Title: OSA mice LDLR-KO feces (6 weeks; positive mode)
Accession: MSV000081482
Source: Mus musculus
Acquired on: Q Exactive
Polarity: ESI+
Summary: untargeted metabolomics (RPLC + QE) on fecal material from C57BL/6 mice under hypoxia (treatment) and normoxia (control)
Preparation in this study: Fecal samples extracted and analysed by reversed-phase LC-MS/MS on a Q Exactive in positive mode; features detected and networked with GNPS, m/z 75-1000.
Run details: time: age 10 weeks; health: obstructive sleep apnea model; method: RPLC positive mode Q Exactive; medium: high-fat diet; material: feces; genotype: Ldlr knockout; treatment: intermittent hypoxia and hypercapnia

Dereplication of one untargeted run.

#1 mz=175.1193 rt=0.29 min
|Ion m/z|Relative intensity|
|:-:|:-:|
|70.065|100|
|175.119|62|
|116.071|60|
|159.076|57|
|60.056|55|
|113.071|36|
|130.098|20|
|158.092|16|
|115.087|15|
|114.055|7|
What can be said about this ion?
[M+H]+ of C6H14N4O2: Arginine, NC(N)=NCCCC(N)C(=O)O. Class: Carboxylic acids and derivatives.
Fragment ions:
175.119 precursor
158.092 C6H12N3O2+ loss of NH3
130.098 C5H12N3O+ loss of CH3NO
116.071 C5H10NO2+ (piece *CCCC(N)C(=O)O)
115.087 C5H11N2O+ loss of CH4N2O
114.055 C5H8NO2+ loss of CH7N3
113.071 C5H9N2O+ loss of CH6N2O
70.065 C4H8N+
Ranked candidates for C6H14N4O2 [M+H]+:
Arginine, NC(N)=NCCCC(N)C(=O)O, p=93%
something else, p=7%

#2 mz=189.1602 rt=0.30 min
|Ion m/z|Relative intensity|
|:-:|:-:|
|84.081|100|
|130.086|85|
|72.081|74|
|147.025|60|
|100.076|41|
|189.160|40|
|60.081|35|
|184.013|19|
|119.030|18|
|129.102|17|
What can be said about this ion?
Ion formula C9H21N2O2+; adduct and structure open.
Fragment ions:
189.160 precursor
130.086 C6H12NO2+ loss of C3H9N
129.102 C6H13N2O+ loss of C3H8O
100.076 C5H10NO+ loss of C4H11NO
84.081 C5H10N+
72.081 C4H10N+
60.081 C3H10N+

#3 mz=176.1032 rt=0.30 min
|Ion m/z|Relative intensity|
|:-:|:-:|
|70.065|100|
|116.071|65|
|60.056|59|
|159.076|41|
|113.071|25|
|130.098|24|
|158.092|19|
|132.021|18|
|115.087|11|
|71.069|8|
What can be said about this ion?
Ion C6H14N3O3+, likely [M+H]+ of C6H13N3O3; structure open.
Fragment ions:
159.076 C6H11N2O3+ loss of NH3
158.092 C6H12N3O2+ loss of H2O
130.098 C5H12N3O+ loss of CH2O2
116.071 C5H10NO2+ loss of CH4N2O
115.087 C5H11N2O+ loss of CH3NO2
113.071 C5H9N2O+ loss of CH5NO2
70.065 C4H8N+
Ranked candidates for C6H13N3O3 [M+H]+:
Citrulline, NC(=O)NCCCC(N)C(=O)O, p=48%
5-Guanidino-2-hydroxypentanoic acid, N=C(N)NCCCC(O)C(=O)O, p=6%
something else, p=46%

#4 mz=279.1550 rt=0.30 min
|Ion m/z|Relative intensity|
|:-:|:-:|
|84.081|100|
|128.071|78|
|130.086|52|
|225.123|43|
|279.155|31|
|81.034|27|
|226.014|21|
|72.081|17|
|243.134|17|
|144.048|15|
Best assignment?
Ion C11H23N2O6+, likely [M+H]+ of C11H22N2O6; structure open. Class: Carboxylic acids and derivatives.
Fragment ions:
279.155 precursor
243.134 C11H19N2O4+ loss of 2 H2O
225.123 C11H17N2O3+ loss of 3 H2O
130.086 C6H12NO2+
128.071 C6H10NO2+
84.081 C5H10N+
81.034 C5H5O+
72.081 C4H10N+
Ranked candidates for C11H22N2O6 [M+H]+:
NC(CCCCNCC(=O)C(O)C(O)CO)C(=O)O, p=40%
NC(CCCCNCC1(O)OCC(O)C1O)C(=O)O, p=23%
something else, p=37%

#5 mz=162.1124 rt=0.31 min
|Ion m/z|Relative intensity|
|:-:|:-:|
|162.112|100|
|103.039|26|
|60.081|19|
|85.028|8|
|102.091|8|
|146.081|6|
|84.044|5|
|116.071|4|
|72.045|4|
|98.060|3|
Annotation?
Ion formula C7H16NO3+; adduct and structure open.
Fragment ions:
162.112 precursor
146.081 C6H12NO3+ loss of CH4
116.071 C5H10NO2+ loss of C2H6O
103.039 C4H7O3+ loss of C3H9N
102.091 C5H12NO+ loss of C2H4O2
98.060 C5H8NO+ loss of C2H8O2
85.028 C4H5O2+ loss of C3H11NO
84.044 C4H6NO+ loss of C3H10O2
72.045 C3H6NO+ loss of C4H10O2
60.081 C3H10N+
